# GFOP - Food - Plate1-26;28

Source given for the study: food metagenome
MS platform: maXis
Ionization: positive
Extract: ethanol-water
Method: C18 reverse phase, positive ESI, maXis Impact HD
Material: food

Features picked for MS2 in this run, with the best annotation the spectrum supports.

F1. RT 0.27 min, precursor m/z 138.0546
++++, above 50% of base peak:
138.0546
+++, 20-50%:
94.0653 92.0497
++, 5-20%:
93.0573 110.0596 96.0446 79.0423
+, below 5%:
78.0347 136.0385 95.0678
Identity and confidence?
Composition C7H8NO2+; not identified further. Likely class: Pyridines and derivatives.
Peaks:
  79.0423 C5H5N+•
  92.0497 C6H6N+ (CH2O2 lost)
  93.0573 C6H7N+•
  94.0653 C6H8N+ (CO2 lost)
  96.0446 C5H6NO+ (C2H2O lost)
  110.0596 C6H8NO+ (CO lost)
  138.0546 C7H8NO2+ precursor

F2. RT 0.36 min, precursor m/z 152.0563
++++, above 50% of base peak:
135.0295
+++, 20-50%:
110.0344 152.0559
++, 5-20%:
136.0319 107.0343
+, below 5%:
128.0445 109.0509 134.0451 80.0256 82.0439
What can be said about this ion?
[M+H]+ of guanine (C5H5N5O); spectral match. Nc1nc(=O)c2[nH]cnc2[nH]1 Ambiguous: Isoguanine (Nc1nc(=O)[nH]c2nc[nH]c12) fits too. (Organoheterocyclic compounds / Imidazopyrimidines).
Peaks:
  109.0509 C4H5N4+ (HNCO lost)
  110.0344 C4H4N3O+ (CH2N2 lost)
  134.0451 C5H4N5+ (H2O lost)
  135.0295 C5H3N4O+ (NH3 lost)
  152.0559 C5H6N5O+ precursor

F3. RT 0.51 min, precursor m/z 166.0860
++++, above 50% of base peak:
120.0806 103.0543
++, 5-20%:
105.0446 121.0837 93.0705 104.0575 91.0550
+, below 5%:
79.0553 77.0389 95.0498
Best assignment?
Level 2: Phenylalanine | C9H11NO2 | [M+H]+ | NC(Cc1ccccc1)C(=O)O. (Organic acids and derivatives / Carboxylic acids and derivatives).
Peaks:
  93.0705 C7H9+ (*Cc1ccccc1)
  95.0498 C6H7O+ (C3H5NO lost)
  103.0543 C8H7+ (CH5NO2 lost)
  120.0806 C8H10N+ phenylalanine immonium

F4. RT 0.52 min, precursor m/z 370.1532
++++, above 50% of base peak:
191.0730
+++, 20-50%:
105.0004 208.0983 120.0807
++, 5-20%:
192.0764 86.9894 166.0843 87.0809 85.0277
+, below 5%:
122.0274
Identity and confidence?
C14H28NO8S+; most likely C14H27NO8S as [M+H]+. No structure assigned.
Peaks:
  85.0277 C4H5O2+
  86.9894 C3H3OS+
  87.0809 C5H11O+
  105.0004 C3H5O2S+
  120.0807 C8H10N+
  122.0274 C3H8NO2S+
  191.0730 C8H15O3S+

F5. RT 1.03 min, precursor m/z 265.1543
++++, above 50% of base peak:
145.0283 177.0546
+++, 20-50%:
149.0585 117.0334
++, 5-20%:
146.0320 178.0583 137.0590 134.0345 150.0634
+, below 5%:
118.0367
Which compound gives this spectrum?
Level 2: Feruloylputrescine | C14H20N2O3 | [M+H]+ | COc1cc(C=CC(=O)NCCCCN)ccc1O. Compound class: Cinnamic acids and derivatives.
Peaks:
  117.0334 C8H5O+
  145.0283 C9H5O2+
  149.0585 C9H9O2+ (*C=Cc1ccc(O)c(OC)c1)
  177.0546 C10H9O3+ feruloyl acylium

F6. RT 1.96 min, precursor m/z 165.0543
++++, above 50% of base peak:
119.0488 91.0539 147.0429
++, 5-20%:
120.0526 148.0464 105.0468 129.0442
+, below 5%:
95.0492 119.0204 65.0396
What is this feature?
Composition C9H9O3+; not identified further. Likely class: Cinnamic acids and derivatives.
Peaks:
  91.0539 C7H7+ (C2H2O3 lost)
  95.0492 C6H7O+ (C3H2O2 lost)
  119.0488 C8H7O+ (CH2O2 lost)
  147.0429 C9H7O2+ (H2O lost)

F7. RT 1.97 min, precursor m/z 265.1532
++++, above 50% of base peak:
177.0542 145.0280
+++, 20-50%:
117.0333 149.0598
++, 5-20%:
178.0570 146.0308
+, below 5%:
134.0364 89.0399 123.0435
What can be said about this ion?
C14H20N2O3, seen as [M+H]+. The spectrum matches Feruloylputrescine, COc1cc(C=CC(=O)NCCCCN)ccc1O (MSI level 2). Compound class: Phenylpropanoids and polyketides > Cinnamic acids and derivatives.
Peaks:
  117.0333 C8H5O+
  145.0280 C9H5O2+
  149.0598 C9H9O2+ (*C=Cc1ccc(O)c(OC)c1)
  177.0542 C10H9O3+ feruloyl acylium

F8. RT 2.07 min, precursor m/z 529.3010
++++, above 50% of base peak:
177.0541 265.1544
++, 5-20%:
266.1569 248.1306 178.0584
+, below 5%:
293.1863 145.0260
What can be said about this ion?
Composition C28H41N4O6+; not identified further. Likely class: Cinnamic acids and derivatives.
Peaks:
  177.0541 C10H9O3+
  248.1306 C17H16N2+•
  265.1544 C14H21N2O3+
  293.1863 C16H25N2O3+

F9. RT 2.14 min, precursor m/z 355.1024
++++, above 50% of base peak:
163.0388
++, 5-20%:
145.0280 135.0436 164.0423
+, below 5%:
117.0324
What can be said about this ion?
[M+H]+ of Chlorogenic Acid (C16H18O9); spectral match. O=C(C=Cc1ccc(O)c(O)c1)OC1CC(O)(C(=O)O)CC(O)C1O The spectrum does not separate it from Cryptochlorogenic acid (O=C(C=Cc1ccc(O)c(O)c1)OC1C(O)CC(O)(C(=O)O)CC1O). (Organic oxygen compounds > Organooxygen compounds).
Peaks:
  117.0324 C8H5O+
  135.0436 C8H7O2+
  145.0280 C9H5O2+
  163.0388 C9H7O3+

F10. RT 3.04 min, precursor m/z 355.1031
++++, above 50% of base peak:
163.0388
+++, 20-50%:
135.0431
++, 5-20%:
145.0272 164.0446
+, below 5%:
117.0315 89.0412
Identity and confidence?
Level 2: Chlorogenic Acid | C16H18O9 | [M+H]+ | O=C(O)C1(O)CC(O)C(O)C(OC(=O)C=Cc2ccc(O)c(O)c2)C1 Alternative with the same formula: Cryptochlorogenic acid (O=C(C=Cc1ccc(O)c(O)c1)OC1C(O)CC(O)(C(=O)O)CC1O). (Organic oxygen compounds > Organooxygen compounds).
Peaks:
  135.0431 C8H7O2+
  145.0272 C9H5O2+
  163.0388 C9H7O3+

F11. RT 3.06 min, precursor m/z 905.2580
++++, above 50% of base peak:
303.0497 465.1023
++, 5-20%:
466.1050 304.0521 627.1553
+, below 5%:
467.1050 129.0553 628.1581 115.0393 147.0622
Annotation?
C38H49O25+; most likely C38H48O25 as [M+H]+. No structure assigned. Likely class: Flavonoids.
Peaks:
  303.0497 C15H11O7+
  465.1023 C21H21O12+
  627.1553 C27H31O17+

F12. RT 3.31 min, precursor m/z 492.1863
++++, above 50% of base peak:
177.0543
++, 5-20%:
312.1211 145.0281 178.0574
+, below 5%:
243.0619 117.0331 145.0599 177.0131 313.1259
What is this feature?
C24H30NO10+; most likely C24H29NO10 as [M+H]+. No structure assigned.
Peaks:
  145.0281 C9H5O2+
  177.0543 C10H9O3+
  312.1211 C18H18NO4+

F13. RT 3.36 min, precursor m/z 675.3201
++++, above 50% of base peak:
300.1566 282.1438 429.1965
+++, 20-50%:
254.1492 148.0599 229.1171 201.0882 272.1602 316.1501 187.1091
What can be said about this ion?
C28H47N6O13+; most likely C28H46N6O13 as [M+H]+. No structure assigned. Likely class: Carboxylic acids and derivatives.
Possible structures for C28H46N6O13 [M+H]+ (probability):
  15% CC(=O)NC(C)C(=O)NC(CO)C(=O)NC(C(=O)NC(CCC(=O)O)C(=O)NC(C(=O)NC(CCC(=O)O)C(=O)O)C(C)C)C(C)C (in silico)
  85% not listed
Peaks:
  148.0599 C5H10NO4+
  187.1091 C11H13N3+•
  201.0882 C9H9N6+
  229.1171 C10H17N2O4+
  254.1492 C12H20N3O3+
  272.1602 C12H22N3O4+
  282.1438 C13H20N3O4+
  316.1501 C13H22N3O6+

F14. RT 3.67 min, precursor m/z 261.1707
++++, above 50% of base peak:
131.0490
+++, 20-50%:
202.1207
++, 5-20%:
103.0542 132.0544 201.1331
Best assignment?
C14H21N4O+; most likely C14H20N4O as [M+H]+. No structure assigned. Likely class: Cinnamic acids and derivatives.
Possible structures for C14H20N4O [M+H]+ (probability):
  23% N-[4-(diaminomethylideneamino)butyl]-3-phenylprop-2-enamide, N=C(N)NCCCCNC(=O)C=Cc1ccccc1 (in silico)
  77% not listed
Peaks:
  103.0542 C8H7+
  131.0490 C9H7O+
  202.1207 C11H14N4+•

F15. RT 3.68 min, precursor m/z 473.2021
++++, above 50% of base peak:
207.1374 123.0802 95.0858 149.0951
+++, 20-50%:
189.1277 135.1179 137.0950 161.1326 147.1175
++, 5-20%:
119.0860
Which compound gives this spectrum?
Composition C22H33O11+; not identified further.
Peaks:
  95.0858 C7H11+
  119.0860 C9H11+
  123.0802 C8H11O+
  137.0950 C9H13O+
  149.0951 C10H13O+
  161.1326 C12H17+
  189.1277 C13H17O+
  207.1374 C13H19O2+

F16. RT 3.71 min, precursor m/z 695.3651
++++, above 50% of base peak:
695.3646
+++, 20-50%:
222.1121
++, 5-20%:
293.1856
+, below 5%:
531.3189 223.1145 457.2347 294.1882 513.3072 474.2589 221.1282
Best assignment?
C37H51N4O9+; most likely C37H50N4O9 as [M+H]+. No structure assigned. Likely class: Phenols.
Possible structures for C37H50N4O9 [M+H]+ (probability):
  19% NCCCN(CCCCN(CCCNC(=O)CCc1ccc(O)c(O)c1)C(=O)CCc1ccc(O)c(O)c1)C(=O)CCc1ccc(O)c(O)c1
  19% O=C(CCc1ccc(O)c(O)c1)NCCCNCCCCN(CCCNC(=O)CCc1ccc(O)c(O)c1)C(=O)CCc1ccc(O)c(O)c1 (in silico)
  62% not listed
Peaks:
  221.1282 C12H17N2O2+
  222.1121 C12H16NO3+
  293.1856 C16H25N2O3+
  474.2589 C25H36N3O6+
  695.3646 C37H51N4O9+ precursor

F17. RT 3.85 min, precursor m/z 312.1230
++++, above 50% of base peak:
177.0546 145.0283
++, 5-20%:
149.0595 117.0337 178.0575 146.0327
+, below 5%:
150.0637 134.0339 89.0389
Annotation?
Composition C18H18NO4+; not identified further.
Peaks:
  117.0337 C8H5O+
  145.0283 C9H5O2+
  149.0595 C9H9O2+
  177.0546 C10H9O3+

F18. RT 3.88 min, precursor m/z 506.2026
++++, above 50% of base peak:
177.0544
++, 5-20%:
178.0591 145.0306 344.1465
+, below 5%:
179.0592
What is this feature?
Composition C25H32NO10+; not identified further. Likely class: Organooxygen compounds.
Peaks:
  177.0544 C10H9O3+

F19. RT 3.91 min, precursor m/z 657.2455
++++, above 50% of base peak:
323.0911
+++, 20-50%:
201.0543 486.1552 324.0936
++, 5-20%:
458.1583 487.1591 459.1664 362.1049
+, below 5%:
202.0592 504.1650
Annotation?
C36H37N2O10+; most likely C36H36N2O10 as [M+H]+. No structure assigned.
Possible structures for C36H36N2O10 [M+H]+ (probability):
  9% COc1cc(C2c3cc(O)c(OC)cc3C=C(C(=O)NCC(O)c3ccc(O)cc3)C2C(=O)NCC(O)c2ccc(O)cc2)ccc1O (in silico)
  4% COc1cc(C2Oc3c(OC)cc(C=CC(=O)NCC(O)c4ccc(O)cc4)cc3C2C(=O)NCC(O)c2ccc(O)cc2)ccc1O (in silico)
  87% not listed
Peaks:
  201.0543 C12H9O3+
  323.0911 C19H15O5+
  458.1583 C27H24NO6+
  486.1552 C28H24NO7+
  504.1650 C28H26NO8+

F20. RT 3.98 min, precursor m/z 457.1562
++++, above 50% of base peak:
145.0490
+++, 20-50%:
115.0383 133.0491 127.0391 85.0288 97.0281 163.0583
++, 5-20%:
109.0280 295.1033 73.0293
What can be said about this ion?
Composition C17H29O14+; not identified further. Likely class: Organooxygen compounds.
Peaks:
  85.0288 C4H5O2+
  97.0281 C5H5O2+
  109.0280 C6H5O2+
  115.0383 C5H7O3+
  127.0391 C6H7O3+
  133.0491 C5H9O4+
  145.0490 C6H9O4+

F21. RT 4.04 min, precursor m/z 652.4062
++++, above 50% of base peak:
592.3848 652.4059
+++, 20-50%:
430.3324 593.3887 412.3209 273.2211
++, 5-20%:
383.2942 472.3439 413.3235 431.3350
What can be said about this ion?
C35H58NO10+; most likely C35H57NO10 as [M+H]+. No structure assigned. Likely class: Steroids and steroid derivatives.
Possible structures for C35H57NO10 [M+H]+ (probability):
  15% CC(=O)OC1CC(CO)CNC12OC1CC3C4CCC5CC(OC6OC(CO)C(O)C(O)C6O)CCC5(C)C4CCC3(C)C1C2C (in silico)
  85% not listed
Peaks:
  273.2211 C19H29O+
  383.2942 C26H39O2+
  412.3209 C27H42NO2+
  430.3324 C27H44NO3+
  592.3848 C33H54NO8+ (C2H4O2 lost)
  652.4059 C35H58NO10+ precursor

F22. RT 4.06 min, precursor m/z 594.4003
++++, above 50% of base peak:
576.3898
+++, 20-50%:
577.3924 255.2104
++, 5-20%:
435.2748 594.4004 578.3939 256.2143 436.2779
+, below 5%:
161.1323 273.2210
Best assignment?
C33H56NO8+; most likely C33H55NO8 as [M+H]+. No structure assigned. Likely class: Steroids and steroid derivatives.
Possible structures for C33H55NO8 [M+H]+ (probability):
  18% CC1CNC2(OC3CC4C5CCC6CC(OC7OC(CO)C(O)C(O)C7O)CCC6(C)C5CCC4(C)C3C2C)C(O)C1 (in silico)
  82% not listed
Peaks:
  161.1323 C12H17+
  255.2104 C19H27+
  435.2748 C25H39O6+
  576.3898 C33H54NO7+ (H2O lost)
  594.4004 C33H56NO8+ precursor

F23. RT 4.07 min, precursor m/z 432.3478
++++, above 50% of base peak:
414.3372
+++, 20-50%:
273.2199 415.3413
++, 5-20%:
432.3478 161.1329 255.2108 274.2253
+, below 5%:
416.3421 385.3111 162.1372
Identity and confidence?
Level 3: related to the [M+H]+ ion of 22,26-Imino-5alpha-cholestan-3beta,16beta-diol, CC1CCC(C(C)C2C(O)CC3C4CCC5CC(O)CCC5(C)C4CCC32C)NC1, with +O -H2 (+13.9793 Da). Formula C27H45NO3, [M+H]+. The formula is firmer than the structure.
Peaks:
  161.1329 C12H17+
  255.2108 C19H27+
  273.2199 C19H29O+
  414.3372 C27H44NO2+ (H2O lost)
  432.3478 C27H46NO3+ precursor

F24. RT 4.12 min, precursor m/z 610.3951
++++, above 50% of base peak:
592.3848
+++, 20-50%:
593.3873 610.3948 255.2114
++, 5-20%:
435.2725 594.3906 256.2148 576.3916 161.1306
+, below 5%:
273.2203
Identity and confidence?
C33H56NO9+; most likely C33H55NO9 as [M+H]+. No structure assigned. Likely class: Steroids and steroid derivatives.
Possible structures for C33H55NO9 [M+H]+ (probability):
  18% CC1C2C(CC3C4CCC5CC(OC6OC(CO)C(O)C(O)C6O)CCC5(C)C4CCC32C)OC12NCC(CO)CC2O (in silico)
  82% not listed
Peaks:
  255.2114 C19H27+
  273.2203 C19H29O+
  435.2725 C25H39O6+
  592.3848 C33H54NO8+ (H2O lost)
  610.3948 C33H56NO9+ precursor

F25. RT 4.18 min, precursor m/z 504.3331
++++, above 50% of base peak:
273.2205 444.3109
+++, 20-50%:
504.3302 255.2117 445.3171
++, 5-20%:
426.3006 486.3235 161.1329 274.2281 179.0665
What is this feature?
C29H46NO6+; most likely C29H45NO6 as [M+H]+. No structure assigned. Likely class: Steroids and steroid derivatives.
Possible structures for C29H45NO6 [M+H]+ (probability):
  11% CC(=O)OC1CC(C(=O)O)CNC12OC1CC3C4CCC5CC(O)CCC5(C)C4CCC3(C)C1C2C (in silico)
  89% not listed
Peaks:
  161.1329 C12H17+
  273.2205 C19H29O+
  274.2281 C19H30O+•
  426.3006 C27H40NO3+ (C2H6O3 lost)
  444.3109 C27H42NO4+ (C2H4O2 lost)
  504.3302 C29H46NO6+ precursor

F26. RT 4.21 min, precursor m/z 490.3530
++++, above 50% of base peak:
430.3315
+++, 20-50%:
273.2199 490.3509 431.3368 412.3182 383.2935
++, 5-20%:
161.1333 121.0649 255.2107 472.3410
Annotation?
C29H48NO5+; most likely C29H47NO5 as [M+H]+. No structure assigned. Likely class: Steroids and steroid derivatives.
Possible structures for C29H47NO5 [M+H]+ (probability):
  15% CC(=O)OC1CC(CO)CNC12OC1CC3C4CCC5CC(O)CCC5(C)C4CCC3(C)C1C2C (in silico)
  3% CC(=O)OC1CCC2(C)C(CCC3C2CCC2(C)C3CC3OC4(NCC(CO)CC4O)C(C)C32)C1 (in silico)
  82% not listed
Peaks:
  121.0649 C8H9O+
  255.2107 C19H27+
  273.2199 C19H29O+
  383.2935 C26H39O2+
  412.3182 C27H42NO2+ (C2H6O3 lost)
  430.3315 C27H44NO3+ (C2H4O2 lost)
  472.3410 C29H46NO4+ (H2O lost)
  490.3509 C29H48NO5+ precursor

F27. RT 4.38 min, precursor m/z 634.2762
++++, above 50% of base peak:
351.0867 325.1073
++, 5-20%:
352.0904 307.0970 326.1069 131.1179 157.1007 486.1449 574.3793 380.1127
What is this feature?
C34H40N3O9+; most likely C34H39N3O9 as [M+H]+. No structure assigned.
Peaks:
  131.1179 C6H15N2O+
  157.1007 C12H13+
  307.0970 C19H15O4+
  325.1073 C19H17O5+
  326.1069 C26H14+•
  351.0867 C20H15O6+
  380.1127 C21H18NO6+

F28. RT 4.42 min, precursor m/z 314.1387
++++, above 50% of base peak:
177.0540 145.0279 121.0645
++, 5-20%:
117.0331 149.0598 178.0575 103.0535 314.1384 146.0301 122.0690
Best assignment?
[M+H]+, C18H19NO4, O=C(C=Cc1ccc(O)c(OC)c1)NCCc1ccc(O)cc1, feruloyltyramine [level 2]. Class: Benzenoids > Phenols.
Peaks:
  103.0535 C8H7+
  117.0331 C8H5O+
  121.0645 C8H9O+ (*CCc1ccc(O)cc1)
  145.0279 C9H5O2+
  149.0598 C9H9O2+ (*C=Cc1ccc(O)c(OC)c1)
  177.0540 C10H9O3+ feruloyl acylium
  314.1384 C18H20NO4+ precursor

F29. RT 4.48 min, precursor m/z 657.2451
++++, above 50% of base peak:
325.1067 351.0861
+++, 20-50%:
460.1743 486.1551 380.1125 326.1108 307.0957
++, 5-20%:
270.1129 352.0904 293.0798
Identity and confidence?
C36H37N2O10+; most likely C36H36N2O10 as [M+H]+. No structure assigned.
Possible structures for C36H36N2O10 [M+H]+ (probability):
  20% COc1cc(C2Oc3c(OC)cc(C=CC(=O)NCC(O)c4ccc(O)cc4)cc3C2C(=O)NCC(O)c2ccc(O)cc2)ccc1O (in silico)
  80% not listed
Peaks:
  270.1129 C16H16NO3+
  293.0798 C18H13O4+
  307.0957 C19H15O4+
  325.1067 C19H17O5+
  351.0861 C20H15O6+
  380.1125 C21H18NO6+
  460.1743 C27H26NO6+
  486.1551 C28H24NO7+

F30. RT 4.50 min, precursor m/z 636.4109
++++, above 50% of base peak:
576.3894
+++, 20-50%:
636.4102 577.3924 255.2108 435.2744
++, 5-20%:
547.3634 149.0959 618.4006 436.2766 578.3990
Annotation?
C35H58NO9+; most likely C35H57NO9 as [M+H]+. No structure assigned. Likely class: Steroids and steroid derivatives.
Possible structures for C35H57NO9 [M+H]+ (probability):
  19% CC(=O)OC1CC(C)CNC12OC1CC3C4CCC5CC(OC6OC(CO)C(O)C(O)C6O)CCC5(C)C4CCC3(C)C1C2C (in silico)
  81% not listed
Peaks:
  149.0959 C10H13O+
  255.2108 C19H27+
  435.2744 C25H39O6+
  547.3634 C32H51O7+ (C3H7NO2 lost)
  576.3894 C33H54NO7+ (C2H4O2 lost)
  618.4006 C35H56NO8+ (H2O lost)
  636.4102 C35H58NO9+ precursor

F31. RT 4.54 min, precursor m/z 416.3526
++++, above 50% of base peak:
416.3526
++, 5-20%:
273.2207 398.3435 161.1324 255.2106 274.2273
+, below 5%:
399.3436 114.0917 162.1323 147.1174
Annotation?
Composition C27H46NO2+; not identified further. May be an in-source fragment.
Peaks:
  114.0917 C6H12NO+
  147.1174 C11H15+
  161.1324 C12H17+
  255.2106 C19H27+
  273.2207 C19H29O+
  274.2273 C19H30O+•
  416.3526 C27H46NO2+ precursor

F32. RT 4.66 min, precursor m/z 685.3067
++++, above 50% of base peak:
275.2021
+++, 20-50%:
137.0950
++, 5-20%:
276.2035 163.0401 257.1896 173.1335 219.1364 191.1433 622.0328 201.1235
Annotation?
Formula C36H41FN8O3S ([M+H]+), rings plus double bonds: 20. No structure assigned.
Peaks:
  173.1335 C10H18FO+
  201.1235 C9H17N2O3+

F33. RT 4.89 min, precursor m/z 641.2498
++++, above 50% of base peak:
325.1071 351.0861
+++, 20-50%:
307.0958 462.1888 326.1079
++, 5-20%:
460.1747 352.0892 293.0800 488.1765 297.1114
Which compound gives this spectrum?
C36H37N2O9+; most likely C36H36N2O9 as [M+H]+. No structure assigned. Likely class: 2-arylbenzofuran flavonoids.
Possible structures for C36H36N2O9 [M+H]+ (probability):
  15% COc1cc(C2Oc3c(OC)cc(C=CC(=O)NCCc4ccc(O)cc4)cc3C2C(=O)NCC(O)c2ccc(O)cc2)ccc1O (in silico)
  85% not listed
Peaks:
  293.0800 C18H13O4+
  297.1114 C18H17O4+
  307.0958 C19H15O4+
  325.1071 C19H17O5+
  351.0861 C20H15O6+
  460.1747 C27H26NO6+
  462.1888 C27H28NO6+
  488.1765 C24H28N2O9+•

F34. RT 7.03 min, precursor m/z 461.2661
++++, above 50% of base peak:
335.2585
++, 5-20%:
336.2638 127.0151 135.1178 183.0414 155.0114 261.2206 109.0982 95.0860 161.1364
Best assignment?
C23H42O7P+; most likely C23H41O7P as [M+H]+. No structure assigned. Likely class: Glycerophospholipids.
Possible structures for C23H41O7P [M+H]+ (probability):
  44% CCC=CCC=CCC=CCCCCCCCC(=O)OCC(O)COP(=O)(O)OCC
  4% CCC=CCC=CCC=CCCCCCCCC(=O)OC(CO)COP(=O)(O)OCC (in silico)
  52% not listed
Peaks:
  95.0860 C7H11+
  127.0151 C2H8O4P+
  183.0414 C5H12O5P+
  261.2206 C18H29O+
  335.2585 C21H35O3+

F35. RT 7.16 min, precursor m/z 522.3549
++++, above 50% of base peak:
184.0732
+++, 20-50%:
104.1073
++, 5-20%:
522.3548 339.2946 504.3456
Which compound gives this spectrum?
Composition C26H53NO7P+; not identified further. Likely class: Glycerophospholipids.
Peaks:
  104.1073 C5H14NO+
  184.0732 C5H15NO4P+
  504.3456 C26H51NO6P+ (H2O lost)
  522.3548 C26H53NO7P+ precursor

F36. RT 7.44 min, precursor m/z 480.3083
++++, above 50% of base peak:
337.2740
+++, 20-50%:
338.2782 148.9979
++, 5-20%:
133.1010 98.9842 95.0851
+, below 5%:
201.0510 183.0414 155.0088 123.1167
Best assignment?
C23H47NO7P+; most likely C23H43O7P as [M+NH4]+. No structure assigned. Likely class: Glycerophospholipids.
Possible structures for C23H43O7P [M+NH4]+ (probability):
  49% CCCCCC=CCC=CCCCCCCCC(=O)OCC(O)COP(=O)(O)OCC
  4% CCCCCC=CCC=CCCCCCCCC(=O)OC(CO)COP(=O)(O)OCC (in silico)
  47% not listed
Peaks:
  95.0851 C7H11+
  98.9842 H4O4P+
  123.1167 C9H15+
  133.1010 C10H13+
  183.0414 C5H12O5P+
  201.0510 C5H14O6P+
  337.2740 C21H37O3+

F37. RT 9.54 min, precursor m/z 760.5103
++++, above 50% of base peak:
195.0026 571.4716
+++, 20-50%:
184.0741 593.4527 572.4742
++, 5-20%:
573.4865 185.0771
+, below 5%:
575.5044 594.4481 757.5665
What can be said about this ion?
phosphatidylglycerol (or its isomer BMP); PG 34:4; C40H71O10P; [M+NH4]+.
Peaks:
  571.4716 C37H63O4+
  573.4865 C37H65O4+
  575.5044 C37H67O4+

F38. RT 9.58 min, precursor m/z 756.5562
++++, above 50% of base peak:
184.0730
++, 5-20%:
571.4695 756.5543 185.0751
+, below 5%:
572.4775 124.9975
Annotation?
Lipid: PC 34:3 (C42H78NO8P, [M+H]+).
Peaks:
  184.0730 C5H15NO4P+
  571.4695 C37H63O4+
  756.5543 C42H79NO8P+ precursor
